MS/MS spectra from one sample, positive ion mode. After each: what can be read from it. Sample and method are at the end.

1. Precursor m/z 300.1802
283.154, 1.00 <C15H23O5+ (loss of NH3)>
265.143, 0.47 <C15H21O4+ (loss of H2O + NH3)>
247.133, 0.12 <C15H19O3+ (loss of 2 H2O + NH3)>
225.112, 0.25 <C12H17O4+ (loss of C3H9NO)>
223.133, 0.36 <C13H19O3+ (loss of C2H7NO2)>
219.138, 0.06 <C14H19O2+ (loss of CH7NO3)>
207.101, 0.09 <C12H15O3+ (loss of C3H11NO2)>
205.122, 0.11 <C13H17O2+ (loss of C2H9NO3)>
181.122, 0.09 <C11H17O2+ (loss of C4H9NO3)>
181.086, 0.21 <C10H13O3+ (loss of C5H13NO2)>
165.091, 0.06 <C10H13O2+ (loss of C5H13NO3)>
163.112, 0.05 <C11H15O+ (loss of C4H11NO4)>
155.107, 0.28 <C9H15O2+ (loss of C6H11NO3)>
153.091, 0.05 <C9H13O2+ (loss of C6H13NO3)>
139.039, 0.05 <C7H7O3+ (loss of C8H19NO2)>
125.096, 0.06 <C8H13O+ (loss of C7H13NO4)>
123.081, 0.07 <C8H11O+ (loss of C7H15NO4)>
113.096, 0.08 <C7H13O+ (loss of C8H13NO4)>
113.060, 0.08 <C6H9O2+ (loss of C9H17NO3)>
111.081, 0.06 <C7H11O+ (loss of C8H15NO4)>
107.086, 0.09 <C8H11+ (loss of C7H15NO5)>
97.065, 0.05 <C6H9O+>
ID: Ion C15H26NO5+, likely [M+NH4]+ of C15H22O5; structure open. Elutes at 384 s.

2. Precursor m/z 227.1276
227.127, 0.18 <precursor>
209.117, 0.10 <C12H17O3+ (loss of H2O)>
191.107, 0.18 <C12H15O2+ (loss of 2 H2O)>
181.122, 0.10 <C11H17O2+ (loss of CH2O2)>
169.086, 0.89 <C9H13O3+ (loss of C3H6O)>
167.107, 0.18 <C10H15O2+ (loss of C2H4O2)>
163.112, 0.26 <C11H15O+ (loss of CH2O2 + H2O)>
149.096, 0.33 <C10H13O+ (loss of C2H6O3)>
145.101, 0.12 <C11H13+ (loss of CH6O4)>
139.112, 0.32 <C9H15O+ (loss of C3H4O3)>
135.080, 0.18 <C9H11O+ (loss of C3H8O3)>
123.117, 0.16 <C9H15+ (loss of C3H4O4)>
123.081, 1.00 <C8H11O+ (loss of C4H8O3)>
121.101, 0.76
113.060, 0.11 <C6H9O2+ (loss of C6H10O2)>
111.044, 0.25 <C6H7O2+ (loss of C6H12O2)>
109.065, 0.71 <C7H9O+ (loss of C5H10O3)>
107.086, 0.17 <C8H11+ (loss of C4H8O4)>
97.065, 0.09 <C6H9O+ (loss of C6H10O3)>
95.086, 0.11 <C7H11+ (loss of C5H8O4)>
93.070, 0.11 <C7H9+ (loss of C5H10O4)>
81.070, 0.19 <C6H9+ (loss of C6H10O4)>
ID: The ion is C12H19O4+. Elutes at 389 s.

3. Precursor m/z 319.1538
319.153, 1.00 <precursor>
301.180, 0.17
301.144, 0.32 <C18H21O4+ (loss of H2O)>
277.143, 0.24 <C16H21O4+ (loss of C2H2O)>
273.149, 0.16 <C17H21O3+ (loss of CH2O2)>
259.133, 0.16 <C16H19O3+ (loss of C2H4O2)>
255.138, 0.16 <C17H19O2+ (loss of CH2O2 + H2O)>
241.121, 0.15
173.096, 0.13 <C12H13O+ (loss of C6H10O4)>
161.096, 0.14 <C11H13O+ (loss of C7H10O4)>
157.101, 0.13 <C12H13+ (loss of C6H10O5)>
145.101, 0.15 <C11H13+ (loss of C7H10O5)>
135.080, 0.13 <C9H11O+ (loss of C9H12O4)>
131.086, 0.14 <C10H11+ (loss of C8H12O5)>
119.086, 0.15 <C9H11+>
109.065, 0.17 <C7H9O+>
107.086, 0.14 <C8H11+>
105.070, 0.19 <C8H9+>
95.086, 0.14 <C7H11+>
95.050, 0.13 <C6H7O+>
93.070, 0.17 <C7H9+>
81.070, 0.17 <C6H9+>
ID: The ion is C18H23O5+. Elutes at 390 s.

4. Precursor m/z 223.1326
223.132, 0.51 <precursor>
205.122, 0.31 <C13H17O2+ (loss of H2O)>
205.086, 0.14
187.112, 0.13 <C13H15O+ (loss of 2 H2O)>
181.122, 0.24 <C11H17O2+ (loss of C2H2O)>
177.127, 0.19 <C12H17O+ (loss of CH2O2)>
165.091, 0.40 <C10H13O2+ (loss of C3H6O)>
163.112, 0.37 <C11H15O+ (loss of C2H4O2)>
159.117, 0.22 <C12H15+ (loss of CH2O2 + H2O)>
145.101, 0.16 <C11H13+ (loss of C2H6O3)>
139.075, 0.34 <C8H11O2+ (loss of C5H8O)>
135.117, 0.13 <C10H15+ (loss of C3H4O3)>
135.081, 0.13 <C9H11O+ (loss of C4H8O2)>
125.096, 1.00 <C8H13O+ (loss of C5H6O2)>
123.081, 0.99 <C8H11O+ (loss of C5H8O2)>
121.101, 0.22
119.086, 0.15 <C9H11+ (loss of C4H8O3)>
107.086, 0.73 <C8H11+ (loss of C5H8O3)>
96.069, 0.13
93.070, 0.13 <C7H9+ (loss of C6H10O3)>
85.029, 0.16 <C4H5O2+ (loss of C9H14O)>
83.050, 0.14 <C5H7O+ (loss of C8H12O2)>
ID: The ion is C13H19O3+. Elutes at 392 s.

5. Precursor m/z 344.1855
344.187, 0.84 <precursor>
326.176, 0.15 <C20H24NO3+ (loss of H2O)>
286.180, 0.28 <C18H24NO2+ (loss of C2H2O2)>
268.170, 0.48 <C18H22NO+ (loss of C2H4O3)>
251.143, 1.00 <C18H19O+ (loss of C2H7NO3)>
223.149, 0.24 <C17H19+ (loss of C3H7NO4)>
176.106, 0.14 <C11H14NO+ (loss of C9H12O3)>
158.117, 0.34 <C8H16NO2+ (loss of C12H10O2)>
158.097, 0.16 <C11H12N+ (loss of C9H14O4)>
155.085, 0.21 <C12H11+ (loss of C8H15NO4)>
147.080, 0.13 <C10H11O+ (loss of C10H15NO3)>
143.086, 0.13 <C11H11+>
141.070, 0.18 <C11H9+>
131.086, 0.13 <C10H11+>
129.070, 0.14 <C10H9+>
123.081, 0.14 <C8H11O+>
120.081, 0.21 <C8H10N+>
117.070, 0.18 <C9H9+>
105.070, 0.15 <C8H9+>
95.086, 0.18 <C7H11+>
93.070, 0.22 <C7H9+>
91.055, 0.61 <C7H7+>
ID: The ion is C20H26NO4+. Elutes at 392 s.

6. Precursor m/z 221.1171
221.117, 0.61 <precursor>
203.107, 0.60 <C13H15O2+ (loss of H2O)>
179.106, 0.16 <C11H15O2+ (loss of C2H2O)>
175.112, 0.26 <C12H15O+ (loss of CH2O2)>
165.055, 0.45 <C9H9O3+ (loss of C4H8)>
163.112, 0.07 <C11H15O+ (loss of C2H2O2)>
163.075, 0.15 <C10H11O2+ (loss of C3H6O)>
161.132, 0.07
161.096, 1.00 <C11H13O+ (loss of C2H4O2)>
161.060, 0.09 <C10H9O2+ (loss of C3H8O)>
157.101, 0.08 <C12H13+ (loss of CH2O2 + H2O)>
147.117, 0.12 <C11H15+ (loss of C2H2O3)>
147.080, 0.08 <C10H11O+ (loss of C3H6O2)>
143.086, 0.09 <C11H11+ (loss of C2H6O3)>
137.096, 0.24 <C9H13O+ (loss of C4H4O2)>
137.060, 0.07 <C8H9O2+ (loss of C5H8O)>
133.101, 0.17
119.086, 0.13 <C9H11+ (loss of C4H6O3)>
105.070, 0.11 <C8H9+ (loss of C5H8O3)>
91.055, 0.10 <C7H7+ (loss of C6H10O3)>
85.029, 0.30 <C4H5O2+ (loss of C9H12O)>
83.050, 0.12 <C5H7O+ (loss of C8H10O2)>
ID: The ion is C13H17O3+. Elutes at 392 s.

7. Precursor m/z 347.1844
347.184, 1.00 <precursor>
329.175, 0.26 <C20H25O4+ (loss of H2O)>
329.138, 0.09
311.164, 0.20 <C20H23O3+ (loss of 2 H2O)>
301.180, 0.07 <C19H25O3+ (loss of CH2O2)>
293.153, 0.07 <C20H21O2+ (loss of 3 H2O)>
287.165, 0.08 <C18H23O3+ (loss of C2H4O2)>
283.170, 0.13 <C19H23O2+ (loss of CH2O2 + H2O)>
269.154, 0.12 <C18H21O2+ (loss of C2H6O3)>
265.159, 0.08 <C19H21O+ (loss of CH6O4)>
203.107, 0.14 <C13H15O2+ (loss of C7H12O3)>
185.096, 0.06 <C13H13O+ (loss of C7H14O4)>
173.132, 0.06 <C13H17+ (loss of C7H10O5)>
157.101, 0.13 <C12H13+ (loss of C8H14O5)>
145.101, 0.07 <C11H13+>
121.065, 0.07 <C8H9O+>
119.086, 0.07 <C9H11+>
109.065, 0.07 <C7H9O+>
107.086, 0.06 <C8H11+>
105.070, 0.08 <C8H9+>
97.065, 0.07 <C6H9O+>
93.070, 0.06 <C7H9+>
ID: The ion is C20H27O5+. Elutes at 393 s.

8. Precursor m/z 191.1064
191.106, 1.00 <precursor>
173.133, 0.32
173.096, 0.28 <C12H13O+ (loss of H2O)>
163.112, 0.25 <C11H15O+ (loss of CO)>
149.132, 0.15
149.096, 0.81 <C10H13O+ (loss of C2H2O)>
147.117, 0.19 <C11H15+ (loss of CO2)>
145.101, 0.58 <C11H13+ (loss of CH2O2)>
135.081, 0.33 <C9H11O+ (loss of C3H4O)>
133.101, 0.26
133.065, 0.20 <C9H9O+ (loss of C3H6O)>
131.086, 0.56 <C10H11+ (loss of C2H4O2)>
121.101, 0.45
119.086, 0.16 <C9H11+ (loss of C3H4O2)>
117.070, 0.23 <C9H9+ (loss of C3H6O2)>
109.065, 0.91 <C7H9O+ (loss of C5H6O)>
107.086, 0.23 <C8H11+ (loss of C4H4O2)>
105.070, 0.24 <C8H9+ (loss of C4H6O2)>
93.070, 0.18 <C7H9+ (loss of C5H6O2)>
91.055, 0.18 <C7H7+ (loss of C5H8O2)>
81.071, 0.85 <C6H9+ (loss of C6H6O2)>
79.055, 0.19 <C6H7+ (loss of C6H8O2)>
ID: The ion is C12H15O2+. Elutes at 394 s.

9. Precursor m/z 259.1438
259.146, 1.00 <precursor>
244.121, 0.89 <C14H16N2O2+•>
243.113, 0.22 <C14H15N2O2+ (loss of CH4)>
242.118, 0.39 <C15H16NO2+ (loss of NH3)>
241.121, 0.07
214.123, 0.50 <C14H16NO+ (loss of CH3NO)>
213.127, 0.05
199.097, 0.07
186.128, 0.07 <C13H16N+ (loss of C2H3NO2)>
145.101, 0.08 <C11H13+ (loss of C4H6N2O2)>
138.091, 0.12 <C8H12NO+ (loss of C7H7NO)>
136.076, 0.06 <C8H10NO+ (loss of C7H9NO)>
135.117, 0.05 <C10H15+ (loss of C5H4N2O2)>
124.076, 0.13 <C7H10NO+ (loss of C8H9NO)>
122.060, 0.11 <C7H8NO+ (loss of C8H11NO)>
121.101, 0.05
107.086, 0.07 <C8H11+ (loss of C7H8N2O2)>
95.086, 0.05 <C7H11+ (loss of C8H8N2O2)>
94.066, 0.06 <C6H8N+ (loss of C9H11NO2)>
93.070, 0.06 <C7H9+ (loss of C8H10N2O2)>
86.097, 0.06 <C5H12N+ (loss of C10H7NO2)>
81.071, 0.06 <C6H9+ (loss of C9H10N2O2)>
ID: Ion C15H19N2O2+, likely [M+H]+ of C15H18N2O2; structure open. Elutes at 394 s.

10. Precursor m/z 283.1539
283.152, 0.14 <precursor>
265.180, 0.13
265.144, 0.18 <C15H21O4+ (loss of H2O)>
247.133, 0.13 <C15H19O3+ (loss of 2 H2O)>
223.133, 0.62 <C13H19O3+ (loss of C2H4O2)>
219.138, 0.14 <C14H19O2+ (loss of CH2O2 + H2O)>
205.122, 0.18 <C13H17O2+ (loss of C2H6O3)>
181.122, 0.27 <C11H17O2+ (loss of C4H6O3)>
179.107, 0.14 <C11H15O2+ (loss of C4H8O3)>
159.117, 0.11 <C12H15+ (loss of C3H8O5)>
145.101, 0.14 <C11H13+ (loss of C4H10O5)>
139.075, 0.26 <C8H11O2+ (loss of C7H12O3)>
137.096, 0.10 <C9H13O+ (loss of C6H10O4)>
125.096, 1.00 <C8H13O+ (loss of C7H10O4)>
123.081, 0.14 <C8H11O+ (loss of C7H12O4)>
121.101, 0.12
119.086, 0.10 <C9H11+ (loss of C6H12O5)>
109.065, 0.11 <C7H9O+ (loss of C8H14O4)>
107.086, 0.54 <C8H11+ (loss of C7H12O5)>
97.065, 0.12 <C6H9O+ (loss of C9H14O4)>
95.086, 0.12 <C7H11+ (loss of C8H12O5)>
83.086, 0.13 <C6H11+>
ID: Ion C15H23O5+, likely [M+H]+ of C15H22O5; structure open. Elutes at 395 s.
Candidates for C15H22O5 [M+H]+, with the chance of each: artemisinin, CC1CCC2C(C)C(=O)OC3OC4(C)CCC1C32OO4 9%; CC1CCC2CC(=O)OC3(C)OC4(C)CCC1C23OO4 4%; CC1COC2OC3(C)CCC4C(C)C(=O)CC1C24OO3 4%; other 83%

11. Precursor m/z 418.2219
400.212, 1.00 <C23H30NO5+ (loss of H2O)>
382.201, 0.43 <C23H28NO4+ (loss of 2 H2O)>
365.233, 0.30
347.222, 0.34 <C21H31O4+ (loss of C2HNO2)>
329.211, 0.22 <C21H29O3+ (loss of C2H3NO3)>
324.196, 0.21 <C21H26NO2+ (loss of C2H6O4)>
265.159, 0.28 <C19H21O+ (loss of C4H11NO5)>
179.107, 0.21 <C11H15O2+>
169.101, 0.20 <C13H13+>
161.096, 0.20 <C11H13O+>
155.086, 0.28 <C12H11+>
151.112, 0.22 <C10H15O+>
145.101, 0.21 <C11H13+>
137.060, 0.30 <C8H9O2+>
135.081, 0.25 <C9H11O+>
133.101, 0.20
131.086, 0.34 <C10H11+>
120.081, 0.31 <C8H10N+>
109.065, 0.81 <C7H9O+>
107.086, 0.29 <C8H11+>
91.055, 0.52 <C7H7+>
86.097, 0.28 <C5H12N+>
ID: The ion is C23H32NO6+. Elutes at 396 s.

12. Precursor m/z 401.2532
365.233, 0.49 <C21H33O5+ (loss of 2 H2O)>
347.222, 1.00 <C21H31O4+ (loss of 3 H2O)>
329.213, 0.65
311.200, 0.44 <C21H27O2+ (loss of H10O5)>
181.122, 0.19 <C11H17O2+>
179.107, 0.56 <C11H15O2+>
177.091, 0.22 <C11H13O2+>
163.112, 0.21 <C11H15O+>
161.096, 0.32 <C11H13O+>
151.112, 0.71 <C10H15O+>
149.096, 0.23 <C10H13O+>
147.117, 0.20 <C11H15+>
145.101, 0.23 <C11H13+>
135.081, 0.29 <C9H11O+>
133.101, 0.53
119.086, 0.28 <C9H11+>
109.101, 0.21 <C8H13+>
107.086, 0.43 <C8H11+>
105.070, 0.23 <C8H9+>
95.086, 0.27 <C7H11+>
93.070, 0.26 <C7H9+>
81.071, 0.24 <C6H9+>
ID: Ion C21H37O7+, likely [M+H]+ of C21H36O7; structure open. Elutes at 400 s.

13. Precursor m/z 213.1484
195.138, 0.57 <C12H19O2+ (loss of H2O)>
177.127, 0.48 <C12H17O+ (loss of 2 H2O)>
167.143, 0.06 <C11H19O+ (loss of CH2O2)>
159.117, 0.11 <C12H15+ (loss of 3 H2O)>
155.106, 0.05
153.127, 0.08 <C10H17O+ (loss of C2H4O2)>
153.091, 0.04 <C9H13O2+ (loss of C3H8O)>
149.132, 0.47 <C11H17+ (loss of CH2O2 + H2O)>
139.075, 0.06 <C8H11O2+ (loss of C4H10O)>
137.096, 1.00 <C9H13O+ (loss of C3H8O2)>
135.117, 0.15 <C10H15+ (loss of C2H6O3)>
125.133, 0.03 <C9H17+ (loss of C3H4O3)>
125.096, 0.03 <C8H13O+ (loss of C4H8O2)>
121.101, 0.62
119.086, 0.18 <C9H11+ (loss of C3H10O3)>
111.081, 0.19 <C7H11O+ (loss of C5H10O2)>
109.101, 0.36 <C8H13+ (loss of C4H8O3)>
107.086, 0.17 <C8H11+ (loss of C4H10O3)>
95.086, 0.07 <C7H11+ (loss of C5H10O3)>
93.070, 0.10 <C7H9+ (loss of C5H12O3)>
85.065, 0.08
83.086, 0.09
ID: Level 3: related to the [M+H]+ ion of Loliolide, CC1(C)CC(O)CC2(C)OC(=O)C=C12, with +CH4 (+16.0313 Da). Ion C12H21O3+, neutral C12H20O3. The scaffold is a hypothesis. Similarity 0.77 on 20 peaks. Elutes at 401 s.

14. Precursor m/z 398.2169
381.194, 0.05
363.180, 1.00 <C20H27O6+ (loss of H2O + NH3)>
345.169, 0.87 <C20H25O5+ (loss of 2 H2O + NH3)>
327.159, 0.09 <C20H23O4+ (loss of H9NO3)>
317.175, 0.07 <C19H25O4+ (loss of CH7NO3)>
305.138, 0.07 <C17H21O5+ (loss of C3H11NO2)>
303.159, 0.58 <C18H23O4+ (loss of C2H9NO3)>
299.164, 0.06 <C19H23O3+ (loss of CH9NO4)>
287.128, 0.22 <C17H19O4+ (loss of C3H13NO3)>
285.148, 0.07 <C18H21O3+ (loss of C2H11NO4)>
261.148, 0.09 <C16H21O3+ (loss of C4H11NO4)>
261.112, 0.04
259.133, 0.07
257.153, 0.05 <C17H21O2+ (loss of C3H11NO5)>
245.117, 0.06
233.116, 0.05
225.075, 0.05 <C11H13O5+ (loss of C9H19NO2)>
191.070, 0.12 <C11H11O3+>
179.107, 0.06 <C11H15O2+>
149.060, 0.05 <C9H9O2+>
135.080, 0.04 <C9H11O+>
107.086, 0.04 <C8H11+>
ID: Ion C20H32NO7+, likely [M+NH4]+ of C20H28O7; structure open. Elutes at 403 s.

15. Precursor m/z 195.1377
195.137, 0.41 <precursor>
177.127, 0.40 <C12H17O+ (loss of H2O)>
177.091, 0.07
163.039, 0.41
159.117, 0.15 <C12H15+ (loss of 2 H2O)>
153.091, 0.07 <C9H13O2+ (loss of C3H6)>
149.132, 0.27 <C11H17+ (loss of CH2O2)>
149.096, 0.07 <C10H13O+ (loss of C2H6O)>
137.096, 1.00 <C9H13O+ (loss of C3H6O)>
135.117, 0.23 <C10H15+ (loss of C2H4O2)>
135.081, 0.11 <C9H11O+ (loss of C3H8O)>
121.101, 0.76
119.086, 0.18 <C9H11+ (loss of C3H8O2)>
111.081, 0.13 <C7H11O+ (loss of C5H8O)>
109.101, 0.13 <C8H13+ (loss of C4H6O2)>
107.086, 0.24 <C8H11+ (loss of C4H8O2)>
95.086, 0.06 <C7H11+ (loss of C5H8O2)>
95.050, 0.06 <C6H7O+ (loss of C6H12O)>
93.070, 0.18 <C7H9+ (loss of C5H10O2)>
85.065, 0.09 <C5H9O+ (loss of C7H10O)>
81.070, 0.05 <C6H9+ (loss of C6H10O2)>
79.055, 0.05 <C6H7+ (loss of C6H12O2)>
ID: The ion is C12H19O2+. Co-elutes with scan 13, which gives this ion as a fragment: possibly formed in the source. Elutes at 405 s.

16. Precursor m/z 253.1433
253.143, 0.83 <precursor>
235.133, 0.66 <C14H19O3+ (loss of H2O)>
217.122, 0.27 <C14H17O2+ (loss of 2 H2O)>
207.138, 0.29 <C13H19O2+ (loss of CH2O2)>
193.122, 0.27 <C12H17O2+ (loss of C2H4O2)>
189.127, 0.41 <C13H17O+ (loss of CH2O2 + H2O)>
175.112, 0.26 <C12H15O+ (loss of C2H6O3)>
171.117, 0.18 <C13H15+ (loss of CH6O4)>
161.132, 0.38 <C12H17+ (loss of C2H4O4)>
147.117, 0.17 <C11H15+ (loss of C3H6O4)>
147.080, 0.17 <C10H11O+ (loss of C4H10O3)>
137.060, 0.17 <C8H9O2+ (loss of C6H12O2)>
135.080, 0.18 <C9H11O+ (loss of C5H10O3)>
133.101, 0.23
123.081, 0.16 <C8H11O+ (loss of C6H10O3)>
123.044, 1.00 <C7H7O2+ (loss of C7H14O2)>
119.086, 0.22 <C9H11+ (loss of C5H10O4)>
109.101, 0.18 <C8H13+ (loss of C6H8O4)>
107.086, 0.28 <C8H11+ (loss of C6H10O4)>
95.086, 0.20 <C7H11+ (loss of C7H10O4)>
93.070, 0.16 <C7H9+ (loss of C7H12O4)>
81.070, 0.16 <C6H9+ (loss of C8H12O4)>
ID: Ion C14H21O4+, likely [M+H]+ of C14H20O4; structure open. Elutes at 406 s.

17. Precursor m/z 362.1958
362.197, 0.14 <precursor>
344.186, 0.45 <C20H26NO4+ (loss of H2O)>
326.175, 0.16 <C20H24NO3+ (loss of 2 H2O)>
286.180, 0.10 <C18H24NO2+ (loss of C2H4O3)>
268.169, 0.29 <C18H22NO+ (loss of C2H6O4)>
251.143, 1.00 <C18H19O+ (loss of C2H9NO4)>
233.132, 0.14 <C18H17+ (loss of C2H11NO5)>
223.148, 0.22 <C17H19+ (loss of C3H9NO5)>
208.097, 0.13 <C11H14NO3+ (loss of C9H14O2)>
178.086, 0.10 <C10H12NO2+ (loss of C10H16O3)>
169.101, 0.10 <C13H13+ (loss of C7H15NO5)>
158.096, 0.11 <C11H12N+>
155.085, 0.15 <C12H11+>
143.086, 0.10 <C11H11+>
141.070, 0.15 <C11H9+>
131.086, 0.13 <C10H11+>
129.070, 0.12 <C10H9+>
121.065, 0.11 <C8H9O+>
120.081, 0.14 <C8H10N+>
117.070, 0.13 <C9H9+>
93.070, 0.10 <C7H9+>
91.055, 0.41 <C7H7+>
ID: The ion is C20H28NO5+. Elutes at 406 s.

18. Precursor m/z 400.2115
382.202, 0.50 <C23H28NO4+ (loss of H2O)>
365.195, 0.32
347.185, 0.38 <C20H27O5+ (loss of C3H3N)>
307.169, 0.31 <C21H23O2+ (loss of C2H7NO3)>
296.119, 0.34
289.160, 0.34 <C21H21O+ (loss of C2H9NO4)>
178.086, 0.35 <C10H12NO2+>
175.112, 0.36 <C12H15O+>
161.096, 0.47 <C11H13O+>
155.086, 0.71 <C12H11+>
137.060, 0.38 <C8H9O2+>
135.081, 0.30 <C9H11O+>
133.101, 0.34
131.086, 0.30 <C10H11+>
129.070, 0.28 <C10H9+>
120.081, 0.34 <C8H10N+>
119.086, 0.35 <C9H11+>
109.065, 1.00 <C7H9O+>
107.086, 0.37 <C8H11+>
105.070, 0.36 <C8H9+>
91.055, 0.62 <C7H7+>
81.071, 0.30 <C6H9+>
ID: The ion is C23H30NO5+. Elutes at 408 s.

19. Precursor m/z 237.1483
237.148, 0.67 <precursor>
219.138, 0.14 <C14H19O2+ (loss of H2O)>
181.086, 0.07 <C10H13O3+ (loss of C4H8)>
179.107, 1.00 <C11H15O2+ (loss of C3H6O)>
177.127, 0.15 <C12H17O+ (loss of C2H4O2)>
177.091, 0.06 <C11H13O2+ (loss of C3H8O)>
173.132, 0.06 <C13H17+ (loss of CH2O2 + H2O)>
163.075, 0.07 <C10H11O2+ (loss of C4H10O)>
161.096, 0.08 <C11H13O+ (loss of C3H8O2)>
159.117, 0.28 <C12H15+ (loss of C2H6O3)>
153.055, 0.06 <C8H9O3+ (loss of C6H12)>
149.096, 0.07 <C10H13O+ (loss of C4H8O2)>
137.096, 0.51 <C9H13O+ (loss of C5H8O2)>
135.117, 0.07 <C10H15+ (loss of C4H6O3)>
135.080, 0.07 <C9H11O+ (loss of C5H10O2)>
133.101, 0.06
131.086, 0.07 <C10H11+ (loss of C4H10O3)>
123.081, 0.12 <C8H11O+ (loss of C6H10O2)>
121.101, 0.06
119.086, 0.09 <C9H11+ (loss of C5H10O3)>
109.065, 0.07 <C7H9O+ (loss of C7H12O2)>
107.086, 0.06 <C8H11+ (loss of C6H10O3)>
ID: Ion C14H21O3+, likely [M+H]+ of C14H20O3; structure open. Elutes at 409 s.
Candidates for C14H20O3 [M+H]+, with the chance of each: CC(=O)C=C(C)C12OOC(C=C1C)CC2(C)C 39%; CC(=O)C=C(C)C12OC1(C)C1OC1CC2(C)C 7%; CC(=O)C=CC12OC1(C)C1(CCC2(C)C)CO1 5%; other 49%

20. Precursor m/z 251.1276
251.127, 1.00 <precursor>
233.154, 0.11
233.117, 0.08 <C14H17O3+ (loss of H2O)>
209.117, 0.52 <C12H17O3+ (loss of C2H2O)>
205.122, 0.07 <C13H17O2+ (loss of CH2O2)>
193.086, 0.43 <C11H13O3+ (loss of C3H6O)>
191.107, 0.10 <C12H15O2+ (loss of C2H4O2)>
173.096, 0.08 <C12H13O+ (loss of C2H6O3)>
167.070, 0.12 <C9H11O3+ (loss of C5H8O)>
153.091, 0.08 <C9H13O2+ (loss of C5H6O2)>
149.096, 0.10 <C10H13O+ (loss of C4H6O3)>
145.101, 0.08 <C11H13+ (loss of C3H6O4)>
133.101, 0.08
131.086, 0.06 <C10H11+ (loss of C4H8O4)>
125.023, 0.34 <C6H5O3+ (loss of C8H14O)>
123.081, 0.07 <C8H11O+ (loss of C6H8O3)>
121.101, 0.07
111.081, 0.09 <C7H11O+ (loss of C7H8O3)>
109.101, 0.09 <C8H13+ (loss of C6H6O4)>
107.086, 0.12 <C8H11+ (loss of C6H8O4)>
95.050, 0.22 <C6H7O+ (loss of C8H12O3)>
83.086, 0.11 <C6H11+ (loss of C8H8O4)>
ID: The ion is C14H19O4+. Elutes at 411 s.

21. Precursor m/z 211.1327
211.131, 0.10 <precursor>
193.122, 0.23 <C12H17O2+ (loss of H2O)>
175.112, 0.13 <C12H15O+ (loss of 2 H2O)>
165.127, 0.12 <C11H17O+ (loss of CH2O2)>
151.112, 1.00 <C10H15O+ (loss of C2H4O2)>
147.117, 0.30 <C11H15+ (loss of CH2O2 + H2O)>
137.096, 0.06 <C9H13O+ (loss of C3H6O2)>
133.101, 0.08
123.117, 0.13 <C9H15+ (loss of C3H4O3)>
123.081, 0.13 <C8H11O+ (loss of C4H8O2)>
121.101, 0.06
119.086, 0.15 <C9H11+ (loss of C3H8O3)>
115.076, 0.04 <C6H11O2+ (loss of C6H8O)>
113.060, 0.04
109.102, 0.07 <C8H13+ (loss of C4H6O3)>
109.065, 0.05 <C7H9O+ (loss of C5H10O2)>
107.086, 0.11 <C8H11+ (loss of C4H8O3)>
105.070, 0.04
97.065, 0.03
95.086, 0.03
81.070, 0.04
ID: Ion C12H19O3+, likely [M+H]+ of C12H18O3; structure open. Elutes at 413 s.

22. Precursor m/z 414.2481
361.201, 0.13 <C21H29O5+ (loss of 2 H2O + NH3)>
214.144, 0.12 <C11H20NO3+>
207.102, 0.10 <C12H15O3+>
201.112, 0.16 <C10H17O4+>
183.102, 0.49 <C10H15O3+>
181.122, 1.00 <C11H17O2+>
165.091, 0.33 <C10H13O2+>
163.112, 0.32 <C11H15O+>
161.096, 0.10 <C11H13O+>
143.070, 0.24 <C7H11O3+>
139.112, 0.13 <C9H15O+>
137.096, 0.14 <C9H13O+>
125.060, 0.35 <C7H9O2+>
123.081, 0.16 <C8H11O+>
121.101, 0.13
109.065, 0.20 <C7H9O+>
107.086, 0.12 <C8H11+>
97.065, 0.14 <C6H9O+>
95.086, 0.17 <C7H11+>
95.050, 0.22 <C6H7O+>
93.070, 0.13 <C7H9+>
83.050, 0.22 <C5H7O+>
ID: The ion is C21H36NO7+. Elutes at 413 s.

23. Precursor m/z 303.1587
303.159, 1.00 <precursor>
285.149, 0.38 <C18H21O3+ (loss of H2O)>
267.138, 0.14 <C18H19O2+ (loss of 2 H2O)>
257.153, 0.23 <C17H21O2+ (loss of CH2O2)>
245.117, 0.13 <C15H17O3+ (loss of C3H6O)>
243.138, 0.27 <C16H19O2+ (loss of C2H4O2)>
239.143, 0.16 <C17H19O+ (loss of CH2O2 + H2O)>
231.101, 0.34 <C14H15O3+ (loss of C4H8O)>
173.096, 0.13 <C12H13O+ (loss of C6H10O3)>
171.081, 0.20 <C12H11O+ (loss of C6H12O3)>
161.096, 0.13 <C11H13O+ (loss of C7H10O3)>
159.117, 0.13 <C12H15+ (loss of C6H8O4)>
147.081, 0.13 <C10H11O+ (loss of C8H12O3)>
145.101, 0.14 <C11H13+ (loss of C7H10O4)>
143.086, 0.14 <C11H11+ (loss of C7H12O4)>
119.086, 0.18 <C9H11+ (loss of C9H12O4)>
109.065, 0.16 <C7H9O+ (loss of C11H14O3)>
107.086, 0.13 <C8H11+ (loss of C10H12O4)>
105.070, 0.15 <C8H9+ (loss of C10H14O4)>
95.050, 0.14 <C6H7O+>
93.070, 0.16 <C7H9+>
81.070, 0.13 <C6H9+>
ID: The ion is C18H23O4+. Elutes at 414 s.

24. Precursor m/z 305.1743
305.174, 1.00 <precursor>
287.164, 0.57 <C18H23O3+ (loss of H2O)>
287.128, 0.29
269.153, 0.38 <C18H21O2+ (loss of 2 H2O)>
157.101, 0.27 <C12H13+ (loss of C6H12O4)>
151.075, 0.28 <C9H11O2+ (loss of C9H14O2)>
145.101, 0.38 <C11H13+ (loss of C7H12O4)>
135.080, 0.26 <C9H11O+ (loss of C9H14O3)>
131.086, 0.26 <C10H11+ (loss of C8H14O4)>
121.065, 0.30 <C8H9O+ (loss of C10H16O3)>
119.086, 0.33 <C9H11+ (loss of C9H14O4)>
117.070, 0.27 <C9H9+ (loss of C9H16O4)>
109.065, 0.37 <C7H9O+ (loss of C11H16O3)>
107.086, 0.26 <C8H11+ (loss of C10H14O4)>
107.050, 0.28 <C7H7O+ (loss of C11H18O3)>
105.070, 0.38 <C8H9+>
95.050, 0.26 <C6H7O+>
93.070, 0.32 <C7H9+>
91.055, 0.30 <C7H7+>
83.050, 0.30 <C5H7O+>
81.070, 0.38 <C6H9+>
79.055, 0.27 <C6H7+>
ID: The ion is C18H25O4+. Elutes at 422 s.

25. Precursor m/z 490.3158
490.317, 1.00 <precursor>
472.306, 0.39 <C28H42NO5+ (loss of H2O)>
416.316, 0.09 <C26H42NO3+ (loss of C2H2O3)>
155.107, 0.03
110.097, 0.87 <C7H12N+>
109.065, 0.03
93.070, 0.06 <C7H9+>
91.055, 0.03
82.066, 0.03
81.071, 0.04 <C6H9+>
81.034, 0.03
ID: The ion is C28H44NO6+. Elutes at 422 s.

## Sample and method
Source given for the study: environmental samples
Instrument: Q Exactive
Extract: PPL solid-phase extraction
Material: seawater dissolved organic matter
Data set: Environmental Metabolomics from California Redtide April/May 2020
